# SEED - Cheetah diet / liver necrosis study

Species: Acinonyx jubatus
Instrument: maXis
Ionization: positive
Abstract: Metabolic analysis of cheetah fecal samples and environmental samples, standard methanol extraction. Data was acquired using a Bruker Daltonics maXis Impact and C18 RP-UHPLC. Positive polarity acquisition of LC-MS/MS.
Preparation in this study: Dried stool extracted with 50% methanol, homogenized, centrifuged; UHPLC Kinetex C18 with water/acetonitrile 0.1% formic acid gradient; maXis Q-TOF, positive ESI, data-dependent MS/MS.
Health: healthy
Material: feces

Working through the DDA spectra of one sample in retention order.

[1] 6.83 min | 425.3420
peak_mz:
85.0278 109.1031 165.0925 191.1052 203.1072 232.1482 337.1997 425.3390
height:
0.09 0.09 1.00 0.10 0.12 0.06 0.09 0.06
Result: Composition C29H45O2+; not identified further. This ion alone may not settle the call.
Peaks: m/z 85.0278 C4H5O2+ | m/z 165.0925 C10H13O2+ | m/z 203.1072 C13H15O2+ | m/z 425.3390 C29H45O2+ (precursor)

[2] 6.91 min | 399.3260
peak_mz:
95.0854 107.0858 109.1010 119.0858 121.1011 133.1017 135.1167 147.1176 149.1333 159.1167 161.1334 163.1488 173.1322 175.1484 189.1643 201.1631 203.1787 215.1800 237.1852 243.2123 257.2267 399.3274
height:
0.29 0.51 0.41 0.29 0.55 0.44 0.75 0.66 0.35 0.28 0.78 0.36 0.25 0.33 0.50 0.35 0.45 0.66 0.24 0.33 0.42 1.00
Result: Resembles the [M+H-H2O]+ spectrum of 26-Hydroxycholesterol (CC(CO)CCCC(C)C1CCC2C3CC=C4CC(O)CCC4(C)C3CCC12C, m/z 385.3465); the precursor differs by +O -H2. That gives C27H43O2+. Reads as CH2 oxidized to a carbonyl. The scaffold is a hypothesis.
Peaks: m/z 95.0854 C7H11+ | m/z 107.0858 C8H11+ | m/z 109.1010 C8H13+ | m/z 119.0858 C9H11+ | m/z 121.1011 C9H13+ | m/z 133.1017 C10H13+ | m/z 135.1167 C10H15+ | m/z 147.1176 C11H15+ | m/z 149.1333 C11H17+ | m/z 159.1167 C12H15+ | m/z 161.1334 C12H17+ | m/z 163.1488 C12H19+ | m/z 173.1322 C13H17+ | m/z 175.1484 C13H19+ | m/z 189.1643 C14H21+ | m/z 215.1800 C16H23+ | m/z 237.1852 C15H25O2+ | m/z 243.2123 C18H27+ | m/z 257.2267 C19H29+ | m/z 399.3274 C27H43O2+ (precursor)

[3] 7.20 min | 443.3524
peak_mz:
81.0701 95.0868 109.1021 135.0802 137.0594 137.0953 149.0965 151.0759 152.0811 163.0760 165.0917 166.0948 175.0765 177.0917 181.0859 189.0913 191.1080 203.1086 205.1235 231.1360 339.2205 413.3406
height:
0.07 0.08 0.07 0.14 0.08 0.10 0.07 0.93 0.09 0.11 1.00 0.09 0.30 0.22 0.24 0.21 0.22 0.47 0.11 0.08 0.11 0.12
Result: Composition C29H47O3+; not identified further.
Peaks: m/z 81.0701 C6H9+ | m/z 95.0868 C7H11+ | m/z 109.1021 C8H13+ | m/z 135.0802 C9H11O+ | m/z 137.0594 C8H9O2+ | m/z 149.0965 C10H13O+ | m/z 151.0759 C9H11O2+ | m/z 163.0760 C10H11O2+ | m/z 165.0917 C10H13O2+ | m/z 175.0765 C11H11O2+ | m/z 177.0917 C11H13O2+ | m/z 181.0859 C10H13O3+ | m/z 189.0913 C12H13O2+ | m/z 191.1080 C12H15O2+ | m/z 205.1235 C13H17O2+

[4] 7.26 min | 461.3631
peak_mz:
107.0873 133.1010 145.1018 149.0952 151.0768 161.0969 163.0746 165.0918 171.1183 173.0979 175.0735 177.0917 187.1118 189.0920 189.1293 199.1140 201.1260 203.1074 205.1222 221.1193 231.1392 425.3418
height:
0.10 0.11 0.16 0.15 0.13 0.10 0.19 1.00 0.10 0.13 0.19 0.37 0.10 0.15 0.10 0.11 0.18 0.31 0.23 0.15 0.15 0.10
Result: Composition C29H49O4+; not identified further.
Peaks: m/z 133.1010 C10H13+ | m/z 145.1018 C11H13+ | m/z 151.0768 C9H11O2+ | m/z 161.0969 C11H13O+ | m/z 165.0918 C10H13O2+ | m/z 171.1183 C13H15+ | m/z 177.0917 C11H13O2+ | m/z 187.1118 C13H15O+ | m/z 189.0920 C12H13O2+ | m/z 203.1074 C13H15O2+ | m/z 205.1222 C13H17O2+ | m/z 231.1392 C15H19O2+ | m/z 425.3418 C29H45O2+
Ranked candidates for C29H48O4 [M+H]+: 0.17 13'-carboxy-alpha-tocopherol, Cc1c(C)c2c(c(C)c1O)CCC(C)(CCCC(C)CCCC(C)CCCC(C)C(=O)O)O2 | 0.07 Cc1c(O)cc2c(c1C)OC(C)(CCCC(C)C(CCC(C)CCCC(C)C)C(=O)O)CC2 | 0.76 not listed

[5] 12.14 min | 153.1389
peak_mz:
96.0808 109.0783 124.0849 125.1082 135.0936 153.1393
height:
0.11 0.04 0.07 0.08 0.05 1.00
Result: Composition C9H17N2+; not identified further. Likely class: Azepanes.
Peaks: m/z 96.0808 C6H10N+ | m/z 125.1082 C7H13N2+ | m/z 153.1393 C9H17N2+ (precursor)
